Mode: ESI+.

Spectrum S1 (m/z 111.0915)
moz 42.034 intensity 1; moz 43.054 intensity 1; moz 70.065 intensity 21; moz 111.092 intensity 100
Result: The ion is C6H11N2+. Estimated probability 0.99. Retention time: 6.6 min. Collision energy 50.
Peak formulas, by exact mass: 111.092: precursor; 70.065: C4H8N+ loss of C2H3N; 43.054: C3H7+ loss of C3H4N2; 42.034: C2H4N+ loss of C4H7N

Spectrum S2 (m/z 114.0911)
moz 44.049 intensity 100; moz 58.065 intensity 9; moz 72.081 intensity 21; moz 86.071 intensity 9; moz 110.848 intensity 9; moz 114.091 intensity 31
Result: The ion is C6H12NO+. Estimated probability 0.97. Retention time: 6.6 min. Collision energy 50.
Peak formulas, by exact mass: 114.091: precursor; 72.081: C4H10N+ loss of C2H2O; 58.065: C3H8N+ loss of C3H4O; 44.049: C2H6N+ loss of C4H6O

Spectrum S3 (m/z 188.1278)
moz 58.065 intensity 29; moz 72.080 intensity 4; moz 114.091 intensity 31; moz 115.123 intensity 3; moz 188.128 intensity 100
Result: The ion is C9H18NO3+. Estimated probability 0.98. Retention time: 6.6 min. Collision energy 50.
Peak formulas, by exact mass: 188.128: precursor; 114.091: C6H12NO+ loss of C3H6O2; 72.080: C4H10N+; 58.065: C3H8N+

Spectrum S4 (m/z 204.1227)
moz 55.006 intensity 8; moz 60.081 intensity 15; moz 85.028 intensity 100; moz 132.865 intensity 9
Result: The ion is C9H18NO4+. Estimated probability 1.00. Retention time: 6.6 min. Collision energy 50.
Peak formulas, by exact mass: 85.028: C4H5O2+; 60.081: C3H10N+

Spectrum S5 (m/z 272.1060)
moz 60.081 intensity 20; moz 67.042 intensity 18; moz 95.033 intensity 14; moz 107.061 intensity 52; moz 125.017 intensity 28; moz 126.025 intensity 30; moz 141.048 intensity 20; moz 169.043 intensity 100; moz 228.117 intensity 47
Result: The ion is C11H18N3O3S+. Estimated probability 1.00. Retention time: 6.6 min. Collision energy 50.
Peak formulas, by exact mass: 228.117: C10H18N3OS+ loss of CO2; 169.043: C7H9N2OS+; 141.048: C6H9N2S+; 126.025: C5H6N2S+•; 125.017: C5H5N2S+; 107.061: C6H7N2+; 60.081: C3H10N+

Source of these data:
MS platform: Thermo Orbitrap Exploris 240
Run type: pooled QC
Sample: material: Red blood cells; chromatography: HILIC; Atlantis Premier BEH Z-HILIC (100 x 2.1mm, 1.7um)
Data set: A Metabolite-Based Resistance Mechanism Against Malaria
